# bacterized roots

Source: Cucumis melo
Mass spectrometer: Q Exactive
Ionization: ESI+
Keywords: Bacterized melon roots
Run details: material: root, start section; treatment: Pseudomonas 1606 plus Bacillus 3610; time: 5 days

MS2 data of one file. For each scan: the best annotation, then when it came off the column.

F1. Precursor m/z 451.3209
81.070:61[C6H9+] 83.049:78[C5H7O+] 95.086:69[C7H11+] 107.085:83[C8H11+] 109.101:766[C8H13+] 119.085:75[C9H11+] 121.101:176 123.117:78[C9H15+] 133.101:56[C10H13+] 145.102:146[C11H13+] 147.117:90[C11H15+] 157.102:51[C12H13+] 159.117:56[C12H15+] 161.133:160[C12H17+] 163.149:62[C12H19+] 171.117:81[C13H15+] 173.133:84[C13H17+] 185.133:69[C14H17+] 187.111:57[C13H15O+] 189.127:61[C13H17O+] 209.133:51[C16H17+] 285.222:71[C20H29O+] 331.130:62 373.291:58 391.301:79[C28H39O+] 395.104:52 433.311:172[C30H41O2+] 451.321:999[C30H43O3+ (precursor)]
F2. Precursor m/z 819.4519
120.034:22 203.052:105[C6H12NaO6+] 210.927:23 337.162:274[C16H26NaO6+] 366.433:25 530.242:25 557.312:42[C32H45O8+] 639.384:140 682.373:27 819.451:999[C42H68NaO14+ (precursor)]
F3. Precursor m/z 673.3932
143.837:16 172.066:14 177.943:15 211.003:21 252.799:17 337.162:135[C16H26NaO6+] 343.034:17 353.158:105[C16H26NaO7+] 375.017:21 400.131:19 456.179:17 633.377:19 673.393:999[C36H58NaO10+ (precursor)]
F4. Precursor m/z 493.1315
114.098:10 167.032:14 171.005:80 198.906:11 216.947:11 245.079:999[C12H14NaO4+] 271.043:204[C9H12NaO8+] 279.838:11 449.142:68[C20H26NaO10+] 461.906:11 493.132:248[C21H26NaO12+ (precursor)]
F5. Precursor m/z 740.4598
85.028:83[C4H5O2+] 93.070:74[C7H9+] 95.086:221[C7H11+] 105.018:89[C3H5O4+] 107.085:85[C8H11+] 109.101:288[C8H13+] 119.086:210[C9H11+] 121.101:194 123.117:76[C9H15+] 127.039:213[C6H7O3+] 127.112:225[C8H15O+] 133.101:135[C10H13+] 135.117:524[C10H15+] 147.117:82[C11H15+] 161.133:275[C12H17+] 175.148:233[C13H19+] 179.143:584[C12H19O+] 189.164:375[C14H21+] 199.148:173[C15H19+] 201.164:79[C15H21+] 203.180:227[C15H23+] 287.237:71[C20H31O+] 305.247:990[C20H33O2+] 339.271:87 411.363:77[C29H47O+] 421.349:256 439.357:989[C30H47O2+] 457.369:999[C30H49O3+]
F6. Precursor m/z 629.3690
85.029:126[C4H5O2+] 93.070:131[C7H9+] 97.029:136[C5H5O2+] 107.086:260[C8H11+] 109.101:999[C8H13+] 119.086:176[C9H11+] 121.101:141 123.080:132[C8H11O+] 133.101:193[C10H13+] 135.080:782[C9H11O+] 145.101:126[C11H13+] 149.096:672[C10H13O+] 159.117:210[C12H15+] 161.096:222[C11H13O+] 161.133:140[C12H17+] 171.117:132[C13H15+] 175.112:309[C12H15O+] 177.127:150[C12H17O+] 185.132:138[C14H17+] 189.127:191[C13H17O+] 217.159:174[C15H21O+] 319.228:302[C20H31O3+] 325.215:140[C22H29O2+] 367.227:180[C24H31O3+] 385.237:329[C24H33O4+] 449.305:276[C30H41O3+] 467.315:452[C30H43O4+] 563.340:292
F7. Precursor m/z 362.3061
81.070:10 91.054:290[C7H7+] 91.877:11 121.101:15 136.111:12[C9H14N+] 173.128:10 191.179:15[C14H23+] 207.965:10 209.189:15 209.249:10 252.231:14[C16H30NO+] 254.248:104[C16H32NO+] 261.887:11 270.243:161[C16H32NO2+] 362.306:999[C23H40NO2+ (precursor)]
F8. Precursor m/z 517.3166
93.070:259[C7H9+] 95.049:456[C6H7O+] 95.085:276[C7H11+] 97.065:378[C6H9O+] 105.070:250[C8H9+] 107.085:277[C8H11+] 109.101:230[C8H13+] 111.080:999[C7H11O+] 113.060:903[C6H9O2+] 123.080:667[C8H11O+] 135.081:402[C9H11O+] 137.096:317[C9H13O+] 139.075:548[C8H11O2+] 145.101:324[C11H13+] 147.117:356[C11H15+] 149.096:274[C10H13O+] 159.117:382[C12H15+] 161.097:254[C11H13O+] 165.091:427[C10H13O2+] 171.117:323[C13H15+] 179.107:375[C11H15O2+] 187.112:288[C13H15O+] 189.127:385[C13H17O+] 241.160:251 315.192:248 369.207:393[C23H29O4+] 463.283:264[C30H39O4+] 481.295:759[C30H41O5+]
F9. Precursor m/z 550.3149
86.097:198[C5H12N+] 104.107:783[C5H14NO+] 125.000:100[C2H6O4P+] 135.080:11 184.074:999[C5H15NO4P+] 213.943:11 222.938:11 236.946:11 379.739:13 496.291:14 514.297:101 532.304:167[C26H47NO8P+]
F10. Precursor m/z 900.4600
85.029:184[C4H5O2+] 95.049:162[C6H7O+] 97.028:51[C5H5O2+] 97.065:146[C6H9O+] 111.081:98[C7H11O+] 123.081:49[C8H11O+] 127.039:66[C6H7O3+] 133.101:42[C10H13+] 145.050:73[C6H9O4+] 145.101:46[C11H13+] 147.117:66[C11H15+] 151.112:61[C10H15O+] 159.117:64[C12H15+] 161.096:125[C11H13O+] 161.132:46[C12H17+] 171.117:44[C13H15+] 175.112:59[C12H15O+] 187.112:44[C13H15O+] 189.127:116[C13H17O+] 231.102:55[C14H15O3+] 241.159:54[C17H21O+] 265.196:57[C20H25+] 325.216:66[C22H29O2+] 421.274:63[C28H37O3+] 445.272:69[C30H37O3+] 463.285:393[C30H39O4+] 481.295:999[C30H41O5+] 499.306:289[C30H43O6+]
F11. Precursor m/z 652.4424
83.086:169[C6H11+] 85.065:326[C5H9O+] 95.086:81[C7H11+] 107.086:114[C8H11+] 109.101:215[C8H13+] 121.102:130 125.096:49[C8H13O+] 135.117:91[C10H15+] 137.096:82[C9H13O+] 145.101:39 159.117:45[C12H15+] 161.133:137[C12H17+] 165.091:43[C10H13O2+] 165.128:50[C11H17O+] 173.132:194[C13H17+] 175.148:114[C13H19+] 179.143:339[C12H19O+] 181.123:39 185.132:49[C14H17+] 189.164:118[C14H21+] 199.148:36 221.154:466[C14H21O2+] 225.164:37 337.254:344[C24H33O+] 355.264:739[C24H35O2+] 373.275:999[C24H37O3+] 419.332:82 437.342:135
F12. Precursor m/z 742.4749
81.070:81[C6H9+] 95.086:173[C7H11+] 107.086:107[C8H11+] 109.101:205[C8H13+] 119.086:106[C9H11+] 121.101:129 123.117:100[C9H15+] 127.039:86[C6H7O3+] 127.112:177[C8H15O+] 133.101:123[C10H13+] 135.117:129[C10H15+] 145.101:82[C11H13+] 147.117:159[C11H15+] 149.133:100[C11H17+] 159.117:109[C12H15+] 161.133:128[C12H17+] 163.148:113[C12H19+] 173.133:171[C13H17+] 175.148:147[C13H19+] 187.148:240[C14H19+] 189.164:312[C14H21+] 191.180:166[C14H23+] 201.164:179[C15H21+] 203.180:210[C15H23+] 215.180:102[C16H23+] 405.352:107[C30H45+] 423.362:999[C30H47O+] 441.373:355[C30H49O2+]
F13. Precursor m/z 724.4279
95.049:215[C6H7O+] 97.065:238[C6H9O+] 107.086:109[C8H11+] 109.101:112[C8H13+] 111.080:314[C7H11O+] 119.086:107[C9H11+] 123.081:113[C8H11O+] 135.117:118[C10H15+] 137.096:230[C9H13O+] 139.075:162[C8H11O2+] 151.112:135[C10H15O+] 161.096:243[C11H13O+] 161.133:126[C12H17+] 171.117:112[C13H15+] 173.133:283[C13H17+] 175.148:109[C13H19+] 179.143:217[C12H19O+] 211.148:105[C16H19+] 269.190:118[C19H25O+] 311.236:190[C22H31O+] 313.216:178[C21H29O2+] 329.247:146[C22H33O2+] 333.206:387[C20H29O4+] 431.294:201 449.305:493 467.316:999[C30H43O4+] 485.327:393[C30H45O5+] 629.370:144[C36H53O9+]
F14. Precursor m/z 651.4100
81.070:85[C6H9+] 85.029:159[C4H5O2+] 93.070:61[C7H9+] 95.086:109[C7H11+] 107.086:202[C8H11+] 109.101:575[C8H13+] 119.086:74[C9H11+] 121.102:105 123.116:70[C9H15+] 125.096:217[C8H13O+] 127.112:251[C8H15O+] 133.101:96[C10H13+] 135.116:66[C10H15+] 143.107:167[C8H15O2+] 147.117:59[C11H15+] 159.117:59[C12H15+] 163.148:75[C12H19+] 173.132:315[C13H17+] 175.148:87[C13H19+] 185.133:64[C14H17+] 283.205:91[C20H27O+] 301.217:162[C20H29O2+] 319.226:65[C20H31O3+] 407.328:61 417.314:63 435.324:498 453.336:999[C30H45O3+] 471.349:366[C30H47O4+]
F15. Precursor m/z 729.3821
337.162:456[C16H26NaO6+] 542.566:47 554.164:49 669.359:999[C36H54NaO10+] 729.382:779[C38H58NaO12+ (precursor)]
F16. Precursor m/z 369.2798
83.049:57[C5H7O+] 89.904:42 91.054:218[C7H7+] 92.058:73 105.070:87[C8H9+] 107.085:95[C8H11+] 109.102:63[C8H13+] 119.085:165[C9H11+] 121.101:46 133.101:414[C10H13+] 159.117:78[C12H15+] 161.133:184[C12H17+] 163.111:53[C11H15O+] 173.132:58[C13H17+] 175.112:87[C12H15O+] 175.149:72[C13H19+] 179.143:345[C12H19O+] 189.164:62[C14H21+] 199.148:41[C15H19+] 217.159:999[C15H21O+] 296.182:48 351.271:78 369.280:86[C25H37O2+ (precursor)]
F17. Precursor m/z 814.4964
83.086:39 85.065:248[C5H9O+] 95.086:37 107.085:35 109.101:131[C8H13+] 119.086:25 121.101:44 135.117:46[C10H15+] 137.096:45[C9H13O+] 159.117:41[C12H15+] 161.133:71[C12H17+] 165.127:39 173.133:73[C13H17+] 175.148:64[C13H19+] 179.143:263[C12H19O+] 181.122:44[C11H17O2+] 189.164:32 199.148:34 217.158:26 219.175:32 221.154:424[C14H21O2+] 319.242:30 337.252:155[C24H33O+] 355.264:368[C24H35O2+] 371.295:40[C25H39O2+] 373.274:999[C24H37O3+] 419.331:48[C30H43O+] 437.342:75[C30H45O2+]

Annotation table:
F1 (451.3209): Ion formula C30H43O3+; adduct and structure open. Confidence 0.99. It comes off at 237 s.
F2 (819.4519): C42H68NaO14+; most likely C42H68O14 as [M+Na]+. No structure assigned. Likely class: Steroids and steroid derivatives. It comes off at 191 s.
Ranked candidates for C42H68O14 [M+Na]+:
  0.09 CC(C)(C=CCC(C)(O)C1CCC2(C)C3CC=C4C(CCC(OC5OC(CO)C(O)C(O)C5O)C4(C)C)C3(C)C(=O)CC12C)OC1OC(CO)C(O)C(O)C1O (in silico)
  0.06 CC(=CCCC(C)(O)C1CCC2(C)C3CC=C4C(CCC(OC5OC(CO)C(O)C(O)C5O)C4(C)C)C3(C)C(=O)CC12C)COC1OC(CO)C(O)C(O)C1O
  0.03 Gratioside, CC(C)(OC1OC(CO)C(O)C(O)C1O)C1CCC(C)(C2CCC3(C)C4CC=C5C(CCC(OC6OC(CO)C(O)C(O)C6O)C5(C)C)C4(C)C(=O)CC23C)O1
  0.82 other
F3 (673.3932): Ion formula C36H58NaO10+; adduct and structure open. Confidence 0.90. It comes off at 219 s.
F4 (493.1315): C21H26NaO12+; most likely C21H26O12 as [M+Na]+. No structure assigned. Confidence 0.99. It comes off at 207 s.
Ranked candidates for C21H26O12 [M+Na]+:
  0.14 CCCCOC(=O)c1ccccc1C(=O)OC1OC(COC(=O)CC(=O)O)C(O)C(O)C1O (in silico)
  0.86 other
F5 (740.4598): C39H66NO12+; most likely C39H62O12 as [M+NH4]+. No structure assigned. It comes off at 240 s.
F6 (629.3690): Best ion formula, uncertain: C36H53O9+. It comes off at 232 s.
F7 (362.3061): Ion formula C23H40NO2+; adduct and structure open. Likely class: Benzene and substituted derivatives. Confidence 1.00. It comes off at 216 s.
F8 (517.3166): C30H45O7+; most likely C30H44O7 as [M+H]+. No structure assigned. Likely class: Steroids and steroid derivatives. It comes off at 193 s.
Ranked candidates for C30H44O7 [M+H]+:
  0.14 Cucurbitacin D, CC(C)(O)C=CC(=O)C(C)(O)C1C(O)CC2(C)C3CC=C4C(CC(O)C(=O)C4(C)C)C3(C)C(=O)CC12C
  0.86 other
F9 (550.3149): Ion formula C26H49NO9P+; adduct and structure open. Likely class: Glycerophospholipids. Confidence 0.93. It comes off at 212 s.
F10 (900.4600): C44H70NO18+; most likely C44H66O18 as [M+NH4]+. No structure assigned. Likely class: Steroids and steroid derivatives. It comes off at 222 s.
Ranked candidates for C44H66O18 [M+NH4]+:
  0.06 CC(=O)OC(C)(C)C=CC(=O)C(C)(O)C1C(O)CC2(C)C3CC=C4C(CC(OC5OC(CO)C(O)C(O)C5OC5OC(CO)C(O)C(O)C5O)C(=O)C4(C)C)C3(C)C(=O)CC12C (in silico)
  0.04 CC(=O)OC(C)(C)C=CC(=O)C(C)(O)C1C(O)CC2(C)C3CC=C4C(CC(OC5OC(CO)C(OC6OC(CO)C(O)C(O)C6O)C(O)C5O)C(=O)C4(C)C)C3(C)C(=O)CC12C (in silico)
  0.90 other
F11 (652.4424): C36H62NO9+; most likely C36H58O9 as [M+NH4]+. No structure assigned. Confidence 0.92. It comes off at 243 s.
Ranked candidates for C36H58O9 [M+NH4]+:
  0.11 C=C(C)C=CCC(C)(O)C1CCC2(C)C1C(OC1OC(CO)C(O)C(O)C1O)CC1C(C)(CCC(=O)O)C(C(=C)C)CCC12C
  0.89 other
F12 (742.4749): C39H68NO12+; most likely C39H64O12 as [M+NH4]+. No structure assigned. It comes off at 235 s.
F13 (724.4279): C38H62NO12+; most likely C38H58O12 as [M+NH4]+. No structure assigned. Likely class: Steroids and steroid derivatives. Confidence 1.00. It comes off at 215 s.
Ranked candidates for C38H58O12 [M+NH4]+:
  0.07 CC(=O)OC(C)(C)C=CC(=O)C(C)(O)C1CCC2(C)C3CC=C4C(CC(OC5OC(CO)C(O)C(O)C5O)C(O)C4(C)C)C3(C)C(=O)CC12C
  0.04 CC(=O)OC(C)(C)C=CC(=O)C(C)(O)C1C(O)CC2(C)C3CC=C4C(CC(OC5OC(CO)C(O)C(O)C5O)C(=O)C4(C)C)C3(C)CCC12C (in silico)
  0.03 CC(=O)OC(C)(C)C=CC(=O)C(C)(O)C1C(O)CC2(C)C3CC=C4C(CCC(OC5OC(CO)C(O)C(O)C5O)C4(C)C)C3(C)C(=O)CC12C (in silico)
  0.86 other
F14 (651.4100): Ion formula C36H59O10+; adduct and structure open. It comes off at 196 s.
F15 (729.3821): Ion formula C38H58NaO12+; adduct and structure open. Confidence 0.91. It comes off at 215 s.
Ranked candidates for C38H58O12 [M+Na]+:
  0.35 CC(=O)OC1CC23CC24CCC(OC2OC(CO)C(O)C(O)C2O)C(C)(C)C4CCC3C2(C)CC3(O)OC(C(=O)C4OC4(C)C)C(C)C3C12C
  0.03 Hyalodendroside A, CC(=O)OC1CC2(CO)C(CCC3(C)C2CCC2=C4C(=O)CC5C(C)COC(O)C45CCC23C)C(C)(C)C1OC1OC(CO)C(O)C(O)C1O
  0.62 other
F16 (369.2798): Best ion formula, uncertain: C25H37O2+. Another ion of the same compound would help confirm this. Confidence 0.74. It comes off at 234 s.
F17 (814.4964): C42H72NO14+; most likely C42H68O14 as [M+NH4]+. No structure assigned. Likely class: Steroids and steroid derivatives. Another ion of the same compound would help confirm this. It comes off at 190 s.
